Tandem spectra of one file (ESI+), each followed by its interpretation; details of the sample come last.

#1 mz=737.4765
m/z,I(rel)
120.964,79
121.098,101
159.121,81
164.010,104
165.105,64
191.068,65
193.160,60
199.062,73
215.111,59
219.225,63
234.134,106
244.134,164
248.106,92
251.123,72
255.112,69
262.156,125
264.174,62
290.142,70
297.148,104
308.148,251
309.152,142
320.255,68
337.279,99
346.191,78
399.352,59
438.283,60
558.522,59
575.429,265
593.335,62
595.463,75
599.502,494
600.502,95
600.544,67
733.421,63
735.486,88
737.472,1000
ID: No annotation. Eluted at 9.5 min.

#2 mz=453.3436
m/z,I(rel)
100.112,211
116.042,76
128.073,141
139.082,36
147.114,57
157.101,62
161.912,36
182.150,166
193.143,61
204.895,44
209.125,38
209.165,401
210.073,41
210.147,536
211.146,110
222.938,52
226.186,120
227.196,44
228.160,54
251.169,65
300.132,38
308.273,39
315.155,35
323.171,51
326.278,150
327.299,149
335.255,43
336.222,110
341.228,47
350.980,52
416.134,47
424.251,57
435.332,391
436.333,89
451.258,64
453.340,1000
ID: Ion formula C24H45N4O4+; adduct and structure open. Class: Lactams. Eluted at 3.2 min.
Fragment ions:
m/z 100.112 C6H14N+
m/z 147.114 C6H15N2O2+
m/z 157.101 C12H13+
m/z 193.143 C9H21O4+
m/z 209.125 C6H17N4O4+
m/z 209.165 C12H21N2O+
m/z 211.146 C16H19+
m/z 228.160 C12H22NO3+
m/z 326.278 C18H36N3O2+ (loss of C6H9NO2)
m/z 327.299 C19H39N2O2+ (loss of C5H6N2O2)
m/z 335.255 C21H35O3+ (loss of C3H10N4O)
m/z 435.332 C24H43N4O3+ (loss of H2O)
m/z 453.340 C24H45N4O4+ (precursor)

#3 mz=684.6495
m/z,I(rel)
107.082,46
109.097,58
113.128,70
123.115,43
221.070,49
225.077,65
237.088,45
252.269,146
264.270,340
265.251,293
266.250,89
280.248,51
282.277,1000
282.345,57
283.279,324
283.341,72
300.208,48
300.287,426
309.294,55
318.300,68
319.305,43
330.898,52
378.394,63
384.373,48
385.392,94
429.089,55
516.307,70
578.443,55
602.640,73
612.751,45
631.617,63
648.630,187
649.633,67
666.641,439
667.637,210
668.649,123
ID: Ion formula C42H86NO5+; adduct and structure open. Eluted at 9.4 min.
Fragment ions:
m/z 123.115 C9H15+
m/z 252.269 C17H34N+
m/z 264.270 C18H34N+
m/z 265.251 C18H33O+
m/z 282.277 C18H36NO+
m/z 300.287 C18H38NO2+
m/z 318.300 C18H40NO3+
m/z 648.630 C42H82NO3+ (loss of 2 H2O)
m/z 666.641 C42H84NO4+ (loss of H2O)

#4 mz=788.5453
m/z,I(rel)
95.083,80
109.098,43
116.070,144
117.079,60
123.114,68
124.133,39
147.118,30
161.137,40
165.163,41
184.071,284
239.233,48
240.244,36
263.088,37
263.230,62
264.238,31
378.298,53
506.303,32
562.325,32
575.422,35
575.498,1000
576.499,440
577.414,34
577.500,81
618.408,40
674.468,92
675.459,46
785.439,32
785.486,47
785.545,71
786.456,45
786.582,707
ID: C42H79NO10P+; most likely C42H78NO10P as [M+H]+. No structure assigned. Eluted at 10.0 min.
Possible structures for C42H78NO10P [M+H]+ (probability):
CCCCCC=CCC=CCCCCCCCC(=O)OC(COC(=O)CCCCCCCCCCCCCCC)COP(=O)(O)OCCNC(C)C(=O)O, p=0.21
other, p=0.79
Fragment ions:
m/z 116.070 C5H10NO2+
m/z 165.163 C12H21+
m/z 378.298 C23H40NO3+
m/z 675.459 C36H68O9P+ (loss of C6H11NO)

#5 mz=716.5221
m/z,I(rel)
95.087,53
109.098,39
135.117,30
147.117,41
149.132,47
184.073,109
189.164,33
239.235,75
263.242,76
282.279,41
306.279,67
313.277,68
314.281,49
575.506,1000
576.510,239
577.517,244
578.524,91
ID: Ion formula C39H75NO8P+; adduct and structure open. Class: Glycerophospholipids. Eluted at 7.9 min.
Fragment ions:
m/z 147.117 C11H15+
m/z 149.132 C11H17+
m/z 184.073 C5H15NO4P+
m/z 239.235 C16H31O+
m/z 282.279 C18H36NO+
m/z 306.279 C20H36NO+
m/z 575.506 C37H67O4+ (loss of C2H8NO4P)
m/z 577.517 C37H69O4+ (loss of C2H6NO4P)

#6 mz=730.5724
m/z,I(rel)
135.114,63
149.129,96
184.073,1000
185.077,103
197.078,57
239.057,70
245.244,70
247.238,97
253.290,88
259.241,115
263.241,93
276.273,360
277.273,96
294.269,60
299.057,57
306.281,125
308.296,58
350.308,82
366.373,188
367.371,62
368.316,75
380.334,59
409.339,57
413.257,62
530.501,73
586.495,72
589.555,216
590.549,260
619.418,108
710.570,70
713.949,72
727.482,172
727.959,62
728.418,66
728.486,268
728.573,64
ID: Tentative composition C41H81NO7P+. Eluted at 8.9 min.
Fragment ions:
m/z 184.073 C5H15NO4P+
m/z 253.290 C18H37+
m/z 259.241 C19H31+
m/z 306.281 C20H36NO+
m/z 308.296 C20H38NO+
m/z 350.308 C22H40NO2+
m/z 366.373 C24H48NO+
m/z 368.316 C22H42NO3+
m/z 380.334 C27H42N+
m/z 586.495 C34H69NO4P+ (loss of C7H12O3)
m/z 589.555 C39H73O3+ (loss of C2H8NO4P)
m/z 590.549 C38H72NO3+ (loss of C3H9O4P)

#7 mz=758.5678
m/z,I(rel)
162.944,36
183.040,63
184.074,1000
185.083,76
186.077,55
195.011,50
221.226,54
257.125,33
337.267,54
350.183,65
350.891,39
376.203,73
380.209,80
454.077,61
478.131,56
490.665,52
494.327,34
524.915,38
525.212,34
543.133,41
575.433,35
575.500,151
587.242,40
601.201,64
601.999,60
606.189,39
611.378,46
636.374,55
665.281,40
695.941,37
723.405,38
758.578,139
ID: Lipid: PC 34:2 (C42H80NO8P, [M+H]+). Eluted at 6.4 min.
Fragment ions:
m/z 183.040 C5H12O5P+
m/z 221.226 C16H29+

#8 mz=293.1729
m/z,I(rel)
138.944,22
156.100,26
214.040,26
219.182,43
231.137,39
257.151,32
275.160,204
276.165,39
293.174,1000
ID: C15H26NaO4+; most likely C15H26O4 as [M+Na]+. No structure assigned. Eluted at 2.8 min.
Fragment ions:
m/z 275.160 C15H24NaO3+ (loss of H2O)
m/z 293.174 C15H26NaO4+ (precursor)

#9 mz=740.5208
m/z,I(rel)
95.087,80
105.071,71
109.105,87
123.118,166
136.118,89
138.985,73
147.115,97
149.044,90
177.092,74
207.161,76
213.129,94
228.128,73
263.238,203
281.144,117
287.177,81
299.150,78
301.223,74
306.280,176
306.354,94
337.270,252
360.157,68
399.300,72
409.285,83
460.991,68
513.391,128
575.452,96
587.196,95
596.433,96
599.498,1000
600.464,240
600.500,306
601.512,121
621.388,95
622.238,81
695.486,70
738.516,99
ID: [M+H]+ of PE 36:4, C41H74NO8P (rule-based lipid annotation). Eluted at 10.0 min.
Fragment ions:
m/z 105.071 C8H9+
m/z 149.044 C5H9O5+
m/z 177.092 C11H13O2+
m/z 263.238 C18H31O+
m/z 306.280 C20H36NO+
m/z 399.300 C23H44O3P+
m/z 409.285 C24H42O3P+

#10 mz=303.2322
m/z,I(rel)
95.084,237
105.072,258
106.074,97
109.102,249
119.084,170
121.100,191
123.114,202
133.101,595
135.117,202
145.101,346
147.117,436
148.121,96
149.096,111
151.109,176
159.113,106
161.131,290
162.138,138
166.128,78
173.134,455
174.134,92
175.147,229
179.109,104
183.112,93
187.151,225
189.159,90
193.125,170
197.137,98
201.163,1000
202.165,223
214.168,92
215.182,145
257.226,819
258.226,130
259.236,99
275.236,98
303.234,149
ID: Ion formula C20H31O2+; adduct and structure open. Eluted at 7.1 min.
Possible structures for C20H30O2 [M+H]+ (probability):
(5xi,9xi,13alpha)-Pimara-7,15-dien-18-oic acid, C=CC1(C)CCC2C(=CCC3C(C)(C(=O)O)CCCC23C)C1, p=0.11
other, p=0.89
Fragment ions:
m/z 95.084 C7H11+
m/z 109.102 C8H13+ (loss of C12H18O2)
m/z 133.101 C10H13+ (loss of C10H18O2)
m/z 135.117 C10H15+ (loss of C10H16O2)
m/z 145.101 C11H13+ (loss of C9H18O2)
m/z 147.117 C11H15+ (loss of C9H16O2)
m/z 149.096 C10H13O+ (loss of C10H18O)
m/z 173.134 C13H17+ (loss of C7H14O2)
m/z 175.147 C13H19+ (loss of C7H12O2)
m/z 201.163 C15H21+ (loss of C5H10O2)
m/z 257.226 C19H29+ (loss of CH2O2)
m/z 275.236 C19H31O+ (loss of CO)
m/z 303.234 C20H31O2+ (precursor)

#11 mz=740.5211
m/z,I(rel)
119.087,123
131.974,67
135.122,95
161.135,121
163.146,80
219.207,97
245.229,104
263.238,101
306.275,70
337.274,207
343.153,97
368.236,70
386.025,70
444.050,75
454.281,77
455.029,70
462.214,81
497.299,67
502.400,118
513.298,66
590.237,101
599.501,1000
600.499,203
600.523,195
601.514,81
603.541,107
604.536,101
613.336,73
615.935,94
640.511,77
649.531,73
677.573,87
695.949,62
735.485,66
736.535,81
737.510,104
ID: Fragments are those of a phosphatidylethanolamine. Mass fits PE 36:4, C41H74NO8P, as [M+H]+. Eluted at 10.2 min.
Fragment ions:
m/z 119.087 C9H11+
m/z 263.238 C18H31O+
m/z 337.274 C21H37O3+
m/z 497.299 C27H46O6P+
m/z 502.400 C28H57NO4P+
m/z 513.298 C27H46O7P+
m/z 599.501 C39H67O4+ (loss of C2H8NO4P)
m/z 600.499 C38H66NO4+ (loss of C3H9O4P)
m/z 649.531 C40H74O4P+ (loss of CHNO4)

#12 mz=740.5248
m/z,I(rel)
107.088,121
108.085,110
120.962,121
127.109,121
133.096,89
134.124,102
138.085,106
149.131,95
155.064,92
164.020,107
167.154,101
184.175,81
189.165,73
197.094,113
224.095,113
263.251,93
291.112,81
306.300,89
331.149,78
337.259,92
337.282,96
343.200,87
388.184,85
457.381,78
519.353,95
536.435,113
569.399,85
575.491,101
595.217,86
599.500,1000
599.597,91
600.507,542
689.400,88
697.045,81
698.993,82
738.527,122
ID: [M+H]+ of PE 36:4, C41H74NO8P (rule-based lipid annotation). Eluted at 10.1 min.
Fragment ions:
m/z 149.131 C11H17+
m/z 189.165 C14H21+
m/z 197.094 C7H18O4P+
m/z 291.112 C16H20O3P+
m/z 457.381 C27H54O3P+
m/z 569.399 C32H58O6P+ (loss of C9H17NO2)
m/z 599.500 C39H67O4+ (loss of C2H8NO4P)
m/z 600.507 C35H71NO4P+ (loss of C6H4O4)

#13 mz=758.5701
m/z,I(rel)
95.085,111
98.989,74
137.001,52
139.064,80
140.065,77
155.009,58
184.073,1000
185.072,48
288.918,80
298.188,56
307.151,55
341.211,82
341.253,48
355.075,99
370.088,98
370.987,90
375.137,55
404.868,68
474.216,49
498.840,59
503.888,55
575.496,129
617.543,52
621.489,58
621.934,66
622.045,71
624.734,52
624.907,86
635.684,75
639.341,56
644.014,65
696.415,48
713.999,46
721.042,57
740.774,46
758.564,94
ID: Ion formula C42H81NO8P+; adduct and structure open. Eluted at 6.1 min.
Fragment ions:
m/z 95.085 C7H11+
m/z 137.001 C3H6O4P+
m/z 155.009 C3H8O5P+
m/z 184.073 C5H15NO4P+
m/z 758.564 C42H81NO8P+ (precursor)

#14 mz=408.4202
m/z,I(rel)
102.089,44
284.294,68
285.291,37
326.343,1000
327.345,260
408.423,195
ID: C27H54NO+; most likely C27H53NO as [M+H]+. No structure assigned. Eluted at 9.6 min.
Fragment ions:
m/z 284.294 C18H38NO+ (loss of C9H16)
m/z 326.343 C21H44NO+ (loss of C6H10)
m/z 408.423 C27H54NO+ (precursor)

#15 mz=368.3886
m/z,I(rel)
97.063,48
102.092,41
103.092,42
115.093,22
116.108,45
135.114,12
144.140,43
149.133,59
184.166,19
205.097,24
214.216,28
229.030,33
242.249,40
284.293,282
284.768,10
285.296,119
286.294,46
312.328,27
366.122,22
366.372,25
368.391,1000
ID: C24H50NO+; most likely C24H49NO as [M+H]+. No structure assigned. Eluted at 9.5 min.
Possible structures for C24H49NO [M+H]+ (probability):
N-hexyloctadecanamide, CCCCCCCCCCCCCCCCCC(=O)NCCCCCC, p=0.45
N-(3,3-dimethylbutyl)octadecanamide, CCCCCCCCCCCCCCCCCC(=O)NCCC(C)(C)C, p=0.05
other, p=0.50
Fragment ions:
m/z 102.092 C5H12NO+
m/z 116.108 C6H14NO+
m/z 149.133 C11H17+
m/z 214.216 C13H28NO+ (loss of C11H22)
m/z 242.249 C15H32NO+ (loss of C9H18)
m/z 284.293 C18H38NO+ (loss of C6H12)
m/z 312.328 C20H42NO+ (loss of C4H8)
m/z 368.391 C24H50NO+ (precursor)

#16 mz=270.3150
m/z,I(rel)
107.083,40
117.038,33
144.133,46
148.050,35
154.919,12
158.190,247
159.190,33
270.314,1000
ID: Ion formula C18H40N+; adduct and structure open. Class: Organonitrogen compounds. Eluted at 5.8 min.
Fragment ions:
m/z 158.190 C10H24N+ (loss of C8H16)
m/z 270.314 C18H40N+ (precursor)

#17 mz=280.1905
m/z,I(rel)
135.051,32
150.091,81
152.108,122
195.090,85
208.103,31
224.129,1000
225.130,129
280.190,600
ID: C16H26NO3+; most likely C16H25NO3 as [M+H]+. No structure assigned. Eluted at 6.0 min.
Fragment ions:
m/z 150.091 C9H12NO+ (loss of C7H14O2)
m/z 152.108 C9H14NO+ (loss of C7H12O2)
m/z 224.129 C12H18NO3+ (loss of C4H8)
m/z 280.190 C16H26NO3+ (precursor)

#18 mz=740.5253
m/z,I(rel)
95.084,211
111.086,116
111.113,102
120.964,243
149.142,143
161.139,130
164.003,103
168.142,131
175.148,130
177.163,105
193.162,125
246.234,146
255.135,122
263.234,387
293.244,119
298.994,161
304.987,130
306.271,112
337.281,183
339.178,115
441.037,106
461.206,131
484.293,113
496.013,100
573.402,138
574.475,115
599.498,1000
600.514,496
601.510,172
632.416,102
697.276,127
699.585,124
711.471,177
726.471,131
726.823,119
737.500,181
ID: Fragments are those of a phosphatidylethanolamine. Mass fits PE 36:4, C41H74NO8P, as [M+H]+. Sum composition; the individual chains are not resolved. Eluted at 10.1 min.
Fragment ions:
m/z 175.148 C13H19+
m/z 177.163 C13H21+
m/z 255.135 C10H24O5P+

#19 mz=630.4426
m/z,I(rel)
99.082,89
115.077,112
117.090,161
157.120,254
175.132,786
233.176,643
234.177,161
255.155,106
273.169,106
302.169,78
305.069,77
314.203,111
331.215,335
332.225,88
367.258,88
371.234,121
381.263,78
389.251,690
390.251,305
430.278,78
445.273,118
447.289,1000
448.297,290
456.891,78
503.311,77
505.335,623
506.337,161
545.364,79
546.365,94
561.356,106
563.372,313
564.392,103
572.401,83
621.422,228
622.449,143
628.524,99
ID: Unknown. Eluted at 7.9 min.

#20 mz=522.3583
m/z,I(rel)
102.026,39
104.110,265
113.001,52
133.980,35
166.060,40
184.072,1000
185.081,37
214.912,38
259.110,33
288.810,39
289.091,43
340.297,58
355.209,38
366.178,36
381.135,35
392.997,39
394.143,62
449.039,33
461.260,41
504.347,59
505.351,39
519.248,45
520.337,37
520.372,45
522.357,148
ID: Ion formula C26H53NO7P+; adduct and structure open. Eluted at 6.2 min.
Fragment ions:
m/z 113.001 CH6O4P+
m/z 184.072 C5H15NO4P+
m/z 504.347 C26H51NO6P+ (loss of H2O)
m/z 522.357 C26H53NO7P+ (precursor)

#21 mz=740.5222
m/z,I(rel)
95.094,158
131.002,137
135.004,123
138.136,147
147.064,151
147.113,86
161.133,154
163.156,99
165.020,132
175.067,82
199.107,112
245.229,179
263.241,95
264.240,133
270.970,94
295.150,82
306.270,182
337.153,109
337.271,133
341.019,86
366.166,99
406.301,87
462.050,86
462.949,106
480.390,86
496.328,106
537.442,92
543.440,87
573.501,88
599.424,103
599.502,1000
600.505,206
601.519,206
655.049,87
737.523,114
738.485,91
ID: phosphatidylethanolamine; PE 36:4; C41H74NO8P; [M+H]+. Eluted at 10.2 min.
Fragment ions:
m/z 147.064 C6H11O4+
m/z 161.133 C12H17+
m/z 295.150 C23H19+
m/z 337.153 C18H26O4P+
m/z 337.271 C21H37O3+
m/z 366.166 C15H29NO7P+
m/z 537.442 C33H62O3P+
m/z 543.440 C35H59O4+ (loss of C6H16NO4P)
m/z 573.501 C34H70O4P+ (loss of C7H5NO4)
m/z 599.502 C39H67O4+ (loss of C2H8NO4P)
m/z 601.519 C39H69O4+ (loss of C2H6NO4P)

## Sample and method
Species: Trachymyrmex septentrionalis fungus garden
Mass spectrometer: maXis
Sample metadata: latitude and longitude as deposited: 33.08 N, 81.77 W; extract: dichloromethane-methanol 2:1; material: fungus garden; method: reverse phase C18, ESI positive, maXis Q-TOF
Title: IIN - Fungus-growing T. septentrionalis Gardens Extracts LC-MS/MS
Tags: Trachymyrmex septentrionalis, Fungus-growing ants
